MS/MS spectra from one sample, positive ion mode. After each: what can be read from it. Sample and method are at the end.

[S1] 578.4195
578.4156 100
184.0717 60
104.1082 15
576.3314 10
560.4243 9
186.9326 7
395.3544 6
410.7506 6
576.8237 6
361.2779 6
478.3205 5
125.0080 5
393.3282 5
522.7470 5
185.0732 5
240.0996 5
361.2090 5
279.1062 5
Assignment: Level 3: LPC 22:1 | C30H60NO7P | [M+H]+. Eluted at 6.7 min.

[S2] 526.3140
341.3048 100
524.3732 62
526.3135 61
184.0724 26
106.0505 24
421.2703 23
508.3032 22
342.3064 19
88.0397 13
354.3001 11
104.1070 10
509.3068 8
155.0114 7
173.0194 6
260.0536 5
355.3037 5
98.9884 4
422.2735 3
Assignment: Assigned ions: 341.3048 C21H41O3+, 184.0724 C5H15NO4P+, 106.0505 C3H8NO3+. [M+H]+ of LPS 18:0, C24H48NO9P. Eluted at 5.8 min.

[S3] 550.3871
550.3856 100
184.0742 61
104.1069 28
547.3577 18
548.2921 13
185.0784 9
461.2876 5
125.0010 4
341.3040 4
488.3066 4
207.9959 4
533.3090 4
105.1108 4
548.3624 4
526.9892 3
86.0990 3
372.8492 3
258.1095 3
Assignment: Fragments: 341.3040 C21H41O3+, 104.1069 C5H14NO+. LPC 20:1, C28H56NO7P, [M+H]+; lysophosphatidylcholine by its class-specific fragments. The chain is known only by its carbons and double bonds. Eluted at 5.6 min.

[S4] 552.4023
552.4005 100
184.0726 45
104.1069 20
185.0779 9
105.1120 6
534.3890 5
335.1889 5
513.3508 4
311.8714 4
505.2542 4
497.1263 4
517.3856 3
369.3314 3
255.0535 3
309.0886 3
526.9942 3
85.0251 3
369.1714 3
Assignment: Fragments: 534.3890 C28H57NO6P+, 184.0726 C5H15NO4P+, 104.1069 C5H14NO+. Lipid: LPC 20:0 (C28H58NO7P, [M+H]+). Eluted at 6.6 min.

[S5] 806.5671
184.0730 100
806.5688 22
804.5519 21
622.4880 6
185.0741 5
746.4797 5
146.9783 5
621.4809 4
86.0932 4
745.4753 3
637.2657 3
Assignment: Assigned ions: 621.4809 C34H70O7P+, 184.0730 C5H15NO4P+. C46H81NO8P+; most likely C46H80NO8P as [M+H]+. No structure assigned. Class: Glycerophospholipids. Eluted at 6.8 min.

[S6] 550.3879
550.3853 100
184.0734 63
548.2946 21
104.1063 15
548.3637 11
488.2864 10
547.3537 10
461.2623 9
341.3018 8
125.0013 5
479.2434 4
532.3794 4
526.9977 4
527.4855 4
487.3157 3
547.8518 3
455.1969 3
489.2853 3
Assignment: Lipid: LPC 20:1 (C28H56NO7P, [M+H]+). Eluted at 5.7 min.

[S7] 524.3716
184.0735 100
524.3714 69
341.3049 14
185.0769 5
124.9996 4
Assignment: Fragments: 341.3049 C21H41O3+, 184.0735 C5H15NO4P+, 124.9996 C2H6O4P+. The ion is C26H55NO7P+. Eluted at 5.2 min.

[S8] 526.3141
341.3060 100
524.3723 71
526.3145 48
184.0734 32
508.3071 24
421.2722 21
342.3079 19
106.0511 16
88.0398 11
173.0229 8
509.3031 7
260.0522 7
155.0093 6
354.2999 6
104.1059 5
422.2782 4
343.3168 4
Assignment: Assigned ions: 421.2722 C21H42O6P+, 341.3060 C21H41O3+, 184.0734 C5H15NO4P+, 88.0398 C3H6NO2+. [M+H]+ of LPS 18:0, C24H48NO9P. Eluted at 5.8 min.

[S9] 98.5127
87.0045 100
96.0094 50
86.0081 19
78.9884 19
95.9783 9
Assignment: Unknown. Eluted at 5.3 min.

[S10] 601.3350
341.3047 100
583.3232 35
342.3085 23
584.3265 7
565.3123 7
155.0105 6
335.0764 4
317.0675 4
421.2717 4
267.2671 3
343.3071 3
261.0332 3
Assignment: Fragments: 583.3232 C27H52O11P+, 341.3047 C21H41O3+. [M+H]+ of LPI 18:0, C27H53O12P. Eluted at 5.6 min.

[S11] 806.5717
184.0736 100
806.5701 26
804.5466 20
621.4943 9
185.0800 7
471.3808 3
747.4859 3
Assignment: Level 3: PC 38:6 | C46H80NO8P | [M+H]+. Eluted at 6.8 min.

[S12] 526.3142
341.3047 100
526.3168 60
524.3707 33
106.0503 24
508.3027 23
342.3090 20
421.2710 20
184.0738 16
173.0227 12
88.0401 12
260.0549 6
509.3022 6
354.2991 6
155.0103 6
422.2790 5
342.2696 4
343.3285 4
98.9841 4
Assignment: Assigned ions: 341.3047 C21H41O3+, 106.0503 C3H8NO3+. [M+H]+ of LPS 18:0, C24H48NO9P. Eluted at 5.9 min.

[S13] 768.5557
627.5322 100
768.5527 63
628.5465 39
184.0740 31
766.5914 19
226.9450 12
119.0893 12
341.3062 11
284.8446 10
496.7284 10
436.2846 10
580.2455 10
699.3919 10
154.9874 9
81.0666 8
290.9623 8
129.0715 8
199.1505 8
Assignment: The ion is C43H79NO8P+. Class: Glycerophospholipids. Eluted at 6.0 min.

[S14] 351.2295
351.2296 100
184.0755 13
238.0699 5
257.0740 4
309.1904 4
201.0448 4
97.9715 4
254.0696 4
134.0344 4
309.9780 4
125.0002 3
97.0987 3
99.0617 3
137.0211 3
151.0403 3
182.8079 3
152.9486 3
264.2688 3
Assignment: No annotation. Eluted at 6.9 min.

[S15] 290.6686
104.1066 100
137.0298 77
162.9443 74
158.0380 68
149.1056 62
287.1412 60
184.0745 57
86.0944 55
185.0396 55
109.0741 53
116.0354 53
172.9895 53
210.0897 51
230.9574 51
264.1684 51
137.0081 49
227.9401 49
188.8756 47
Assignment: Not annotated. Eluted at 5.4 min.

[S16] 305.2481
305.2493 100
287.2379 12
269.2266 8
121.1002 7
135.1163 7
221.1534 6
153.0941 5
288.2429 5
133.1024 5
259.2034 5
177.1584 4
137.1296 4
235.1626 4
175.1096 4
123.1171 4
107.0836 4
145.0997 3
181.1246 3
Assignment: Fragment formulas: 287.2379 C20H31O+, 269.2266 C20H29+. The ion is C20H33O2+. Eluted at 7.0 min.

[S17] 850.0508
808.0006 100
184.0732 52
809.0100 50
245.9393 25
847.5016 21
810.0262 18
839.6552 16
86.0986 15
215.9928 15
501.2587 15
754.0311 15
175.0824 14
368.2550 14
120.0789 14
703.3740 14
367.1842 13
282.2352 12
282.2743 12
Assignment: No annotation. Eluted at 6.3 min.

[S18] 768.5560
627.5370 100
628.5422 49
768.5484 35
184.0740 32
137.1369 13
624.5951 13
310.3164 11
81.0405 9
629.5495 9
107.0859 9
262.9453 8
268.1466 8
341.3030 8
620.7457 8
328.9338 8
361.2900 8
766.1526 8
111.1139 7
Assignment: The ion is C43H79NO8P+. Eluted at 6.1 min.

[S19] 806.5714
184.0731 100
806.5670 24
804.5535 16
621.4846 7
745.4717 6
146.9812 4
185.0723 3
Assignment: C46H81NO8P+; most likely C46H80NO8P as [M+H]+. No structure assigned. Eluted at 6.9 min.

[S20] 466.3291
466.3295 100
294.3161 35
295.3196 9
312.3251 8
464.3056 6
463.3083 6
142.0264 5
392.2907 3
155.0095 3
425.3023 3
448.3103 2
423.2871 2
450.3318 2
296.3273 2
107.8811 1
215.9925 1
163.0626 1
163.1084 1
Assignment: C23H49NO6P+; most likely C23H48NO6P as [M+H]+. No structure assigned. Eluted at 5.6 min.
Candidates for C23H48NO6P [M+H]+, with the chance of each: 0.09 CCCCCCCCC=CCCCCCCCCNCCOP(=O)(O)OCC(O)CO (in silico) | 0.91 other

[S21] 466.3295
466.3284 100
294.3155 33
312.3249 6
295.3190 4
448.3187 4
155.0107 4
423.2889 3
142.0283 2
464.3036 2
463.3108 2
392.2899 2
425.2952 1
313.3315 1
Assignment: Fragments: 312.3249 C20H42NO+, 294.3155 C20H40N+. C23H49NO6P+; most likely C23H48NO6P as [M+H]+. No structure assigned. Class: Glycerophospholipids. Eluted at 5.6 min.
Candidates for C23H48NO6P [M+H]+, with the chance of each: 0.09 CCCCCCCCC=CCCCCCCCCNCCOP(=O)(O)OCC(O)CO (in silico) | 0.91 other

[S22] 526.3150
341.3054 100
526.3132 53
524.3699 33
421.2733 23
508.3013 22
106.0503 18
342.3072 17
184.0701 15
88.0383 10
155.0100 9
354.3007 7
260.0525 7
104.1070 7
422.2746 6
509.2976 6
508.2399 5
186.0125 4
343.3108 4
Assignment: Main product ions: 421.2733 C21H42O6P+, 341.3054 C21H41O3+. [M+H]+ of LPS 18:0, C24H48NO9P. Eluted at 5.9 min.

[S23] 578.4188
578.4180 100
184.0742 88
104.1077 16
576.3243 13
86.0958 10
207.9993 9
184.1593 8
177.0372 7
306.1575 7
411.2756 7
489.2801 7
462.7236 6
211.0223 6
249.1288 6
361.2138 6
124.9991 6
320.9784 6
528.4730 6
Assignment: Assigned ions: 207.9993 C5H7NO6P+, 104.1077 C5H14NO+, 86.0958 C5H12N+. [M+H]+ of LPC 22:1, C30H60NO7P (rule-based lipid annotation). The chain is known only by its carbons and double bonds. Eluted at 6.8 min.

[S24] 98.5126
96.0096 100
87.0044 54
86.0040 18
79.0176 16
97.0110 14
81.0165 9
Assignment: No confident match or formula. Eluted at 5.5 min.

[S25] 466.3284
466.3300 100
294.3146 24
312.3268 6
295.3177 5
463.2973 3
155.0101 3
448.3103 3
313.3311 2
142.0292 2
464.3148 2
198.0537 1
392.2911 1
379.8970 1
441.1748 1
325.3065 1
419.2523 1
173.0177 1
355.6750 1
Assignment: Fragments: 312.3268 C20H42NO+, 294.3146 C20H40N+, 155.0101 C3H8O5P+. C23H49NO6P+; most likely C23H48NO6P as [M+H]+. No structure assigned. Eluted at 5.7 min.
Candidates for C23H48NO6P [M+H]+, with the chance of each: 0.09 CCCCCCCCC=CCCCCCCCCNCCOP(=O)(O)OCC(O)CO (in silico) | 0.91 other

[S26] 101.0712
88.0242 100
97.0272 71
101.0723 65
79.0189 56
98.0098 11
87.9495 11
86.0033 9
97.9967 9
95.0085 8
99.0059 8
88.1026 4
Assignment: No confident match or formula. Eluted at 6.7 min.

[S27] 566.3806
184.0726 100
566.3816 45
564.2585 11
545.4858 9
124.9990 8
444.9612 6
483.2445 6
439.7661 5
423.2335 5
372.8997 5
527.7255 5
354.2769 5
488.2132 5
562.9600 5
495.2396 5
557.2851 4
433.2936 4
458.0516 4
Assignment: Main product ions: 433.2936 C26H41O5+, 354.2769 C17H41NO4P+, 184.0726 C5H15NO4P+, 124.9990 C2H6O4P+. The ion is C28H57NO8P+. Eluted at 5.8 min.

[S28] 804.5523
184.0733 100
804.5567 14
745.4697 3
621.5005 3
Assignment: [M+H]+ of PC 38:7, C46H78NO8P. Eluted at 7.4 min.

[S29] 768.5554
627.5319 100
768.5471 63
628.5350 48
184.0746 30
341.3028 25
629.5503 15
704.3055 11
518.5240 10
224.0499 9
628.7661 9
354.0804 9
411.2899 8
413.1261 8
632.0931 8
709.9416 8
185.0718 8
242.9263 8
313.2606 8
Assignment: The ion is C43H79NO8P+. Eluted at 6.2 min.

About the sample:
Source: Mus musculus
Acquired on: maXis
Title: CalTech murine model autism study
Keywords: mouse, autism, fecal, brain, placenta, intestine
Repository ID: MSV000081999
